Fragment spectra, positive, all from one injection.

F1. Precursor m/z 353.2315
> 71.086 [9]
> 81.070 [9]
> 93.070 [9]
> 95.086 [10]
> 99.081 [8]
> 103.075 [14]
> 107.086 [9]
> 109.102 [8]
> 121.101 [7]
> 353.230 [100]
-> Level 4: C20H33O5+. RT 4.9 min.
Peak formulas, by exact mass: 71.086: C5H11+ | 81.070: C6H9+ | 93.070: C7H9+ | 95.086: C7H11+ | 99.081: C6H11O+ | 103.075: C5H11O2+ | 107.086: C8H11+ | 109.102: C8H13+ | 353.230: C20H33O5+ precursor

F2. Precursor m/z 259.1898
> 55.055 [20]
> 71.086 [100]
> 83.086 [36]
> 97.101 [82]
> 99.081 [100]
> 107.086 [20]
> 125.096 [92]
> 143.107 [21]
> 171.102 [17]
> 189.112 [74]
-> Ion C14H27O4+, likely [M+H]+ of C14H26O4; structure open. Likely class: Fatty Acyls. RT 5.0 min.
Peak formulas, by exact mass: 55.055: C4H7+ | 71.086: C5H11+ | 83.086: C6H11+ | 97.101: C7H13+ | 99.081: C6H11O+ | 107.086: C8H11+ | 143.107: C8H15O2+ | 171.102: C9H15O3+ (C5H12O lost) | 189.112: C9H17O4+ (C5H10 lost)
Ranked candidates for C14H26O4 [M+H]+: 0.34 9-(3-methylbutoxy)-9-oxononanoic acid, CC(C)CCOC(=O)CCCCCCCC(=O)O | 0.14 9-oxo-9-pentoxynonanoic acid, CCCCCOC(=O)CCCCCCCC(=O)O | 0.04 8-hexanoyloxyoctanoic acid, CCCCCC(=O)OCCCCCCCC(=O)O (in silico) | 0.48 none of these

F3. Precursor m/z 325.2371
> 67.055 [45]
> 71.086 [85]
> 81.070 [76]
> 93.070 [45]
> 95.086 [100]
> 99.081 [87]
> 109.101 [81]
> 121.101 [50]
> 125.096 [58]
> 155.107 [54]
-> Level 3: related to FA 18:3;O, with +CH2O (+30.0106 Da). 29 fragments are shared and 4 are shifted. That gives C19H32O4 ([M+H]+). The link is tentative. RT 4.9 min.
Peak formulas, by exact mass: 67.055: C5H7+ | 71.086: C5H11+ | 81.070: C6H9+ | 93.070: C7H9+ | 95.086: C7H11+ | 99.081: C6H11O+ | 109.101: C8H13+ | 155.107: C9H15O2+

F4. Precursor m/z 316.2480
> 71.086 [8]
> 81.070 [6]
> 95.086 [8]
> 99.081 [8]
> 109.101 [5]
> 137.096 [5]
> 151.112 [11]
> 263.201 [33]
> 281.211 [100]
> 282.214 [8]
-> Ion formula C17H34NO4+; adduct and structure open. RT 4.9 min.
Peak formulas, by exact mass: 71.086: C5H11+ | 81.070: C6H9+ | 95.086: C7H11+ | 99.081: C6H11O+ | 109.101: C8H13+ | 137.096: C9H13O+ | 151.112: C10H15O+ | 263.201: C17H27O2+ (2 H2O + NH3 lost) | 281.211: C17H29O3+ (H2O + NH3 lost)

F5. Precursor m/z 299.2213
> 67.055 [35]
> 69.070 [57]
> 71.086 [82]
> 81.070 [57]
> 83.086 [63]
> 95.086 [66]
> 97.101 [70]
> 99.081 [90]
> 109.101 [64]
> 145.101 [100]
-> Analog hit: FA 18:1;O2 | [M+H-H2O]+ | delta +1.9793 | +O -CH2. 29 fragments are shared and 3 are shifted. That gives C17H31O4+. The formula is firmer than the structure. RT 4.6 min.
Peak formulas, by exact mass: 67.055: C5H7+ | 69.070: C5H9+ | 71.086: C5H11+ | 81.070: C6H9+ | 83.086: C6H11+ | 95.086: C7H11+ | 97.101: C7H13+ | 99.081: C6H11O+ | 109.101: C8H13+ | 145.101: C11H13+

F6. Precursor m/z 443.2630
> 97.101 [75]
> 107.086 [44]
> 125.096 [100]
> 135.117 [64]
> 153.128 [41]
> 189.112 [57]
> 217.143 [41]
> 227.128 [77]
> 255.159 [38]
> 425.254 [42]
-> Ion formula probably C23H39O8+. Possibly formed in the source. RT 4.5 min.
Peak formulas, by exact mass: 97.101: C7H13+ | 107.086: C8H11+ | 135.117: C10H15+ | 153.128: C10H17O+ | 189.112: C9H17O4+ | 217.143: C11H21O4+ | 227.128: C12H19O4+ | 255.159: C14H23O4+ | 425.254: C23H37O7+ (H2O lost)

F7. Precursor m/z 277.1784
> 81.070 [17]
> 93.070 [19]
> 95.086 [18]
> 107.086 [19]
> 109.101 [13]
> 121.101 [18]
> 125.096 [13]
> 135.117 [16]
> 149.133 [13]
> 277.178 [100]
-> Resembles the [M+H-H2O]+ spectrum of FA 18:3;O2 (m/z 293.2111); the precursor differs by -CH4. (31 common, 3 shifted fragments) Ion formula C17H25O3+. Treat the relationship as a lead only. RT 4.3 min.
Peak formulas, by exact mass: 81.070: C6H9+ | 93.070: C7H9+ | 95.086: C7H11+ | 107.086: C8H11+ | 109.101: C8H13+ | 135.117: C10H15+ | 277.178: C17H25O3+ precursor

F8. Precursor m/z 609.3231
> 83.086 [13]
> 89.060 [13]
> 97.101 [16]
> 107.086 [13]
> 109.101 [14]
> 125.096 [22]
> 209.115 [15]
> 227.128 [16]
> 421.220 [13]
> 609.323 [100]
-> Ion C30H50NaO11+, likely [M+Na]+ of C30H50O11; structure open. Likely class: Glycerolipids. This ion alone may not settle the call. RT 5.0 min.
Peak formulas, by exact mass: 83.086: C6H11+ | 89.060: C4H9O2+ | 97.101: C7H13+ | 107.086: C8H11+ | 109.101: C8H13+ | 209.115: C10H18NaO3+ | 227.128: C12H19O4+ | 609.323: C30H50NaO11+ precursor

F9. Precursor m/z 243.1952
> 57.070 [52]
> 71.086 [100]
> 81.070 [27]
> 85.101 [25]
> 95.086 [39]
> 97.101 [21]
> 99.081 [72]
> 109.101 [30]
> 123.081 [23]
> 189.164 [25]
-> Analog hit: 9,10-Dihydroxystearic acid | CCCCCCCCC(O)C(O)CCCCCCCC(=O)O | [M+H-H2O]+ | delta -56.0626 | -C4H8. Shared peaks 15, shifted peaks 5. That gives C14H27O3+. The scaffold is a hypothesis. RT 5.0 min.
Peak formulas, by exact mass: 57.070: C4H9+ | 71.086: C5H11+ | 81.070: C6H9+ | 85.101: C6H13+ | 95.086: C7H11+ | 97.101: C7H13+ | 99.081: C6H11O+ | 109.101: C8H13+ | 189.164: C14H21+ (3 H2O lost)

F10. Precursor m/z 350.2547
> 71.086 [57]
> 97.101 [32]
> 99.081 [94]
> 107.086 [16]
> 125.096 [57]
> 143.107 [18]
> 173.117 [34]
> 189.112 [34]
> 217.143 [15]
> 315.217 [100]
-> Ion C17H36NO6+, likely [M+NH4]+ of C17H32O6; structure open. RT 4.7 min.
Peak formulas, by exact mass: 71.086: C5H11+ | 97.101: C7H13+ | 99.081: C6H11O+ | 107.086: C8H11+ | 143.107: C8H15O2+ | 173.117: C9H17O3+ | 189.112: C9H17O4+ | 217.143: C11H21O4+ | 315.217: C17H31O5+ (H2O + NH3 lost)

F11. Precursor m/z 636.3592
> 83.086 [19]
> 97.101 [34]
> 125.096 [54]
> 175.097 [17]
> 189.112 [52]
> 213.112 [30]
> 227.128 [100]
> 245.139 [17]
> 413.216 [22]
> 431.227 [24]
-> Ion C30H54NO13+, likely [M+NH4]+ of C30H50O13; structure open. RT 4.5 min.
Peak formulas, by exact mass: 83.086: C6H11+ | 97.101: C7H13+ | 175.097: C8H15O4+ | 189.112: C9H17O4+ | 213.112: C11H17O4+ | 227.128: C12H19O4+ | 245.139: C12H21O5+ | 413.216: C21H33O8+ | 431.227: C21H35O9+

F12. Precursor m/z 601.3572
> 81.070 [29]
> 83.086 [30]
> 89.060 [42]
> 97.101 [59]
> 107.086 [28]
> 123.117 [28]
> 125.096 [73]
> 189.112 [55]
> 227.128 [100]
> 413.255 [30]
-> Ion formula C31H53O11+; adduct and structure open. This ion alone may not settle the call. RT 5.1 min.
Peak formulas, by exact mass: 81.070: C6H9+ | 83.086: C6H11+ | 89.060: C4H9O2+ | 97.101: C7H13+ | 107.086: C8H11+ | 123.117: C9H15+ | 189.112: C9H17O4+ | 227.128: C12H19O4+ | 413.255: C22H37O7+

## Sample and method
Organism or sample type: Homo sapiens
Mass spectrometer: Q Exactive
Study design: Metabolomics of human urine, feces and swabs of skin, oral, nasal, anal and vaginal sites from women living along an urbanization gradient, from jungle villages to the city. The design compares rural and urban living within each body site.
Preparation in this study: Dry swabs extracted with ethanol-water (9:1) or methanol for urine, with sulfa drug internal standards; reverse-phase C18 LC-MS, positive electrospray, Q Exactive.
Extract: ethanol-water (9:1)
Clinical group: healthy
Method: C18 positive ESI, Q Exactive
Material: nasal cavity
Study: Amerindians UrbanizationGradient
Keywords: feces, urine, skin, urban
Repository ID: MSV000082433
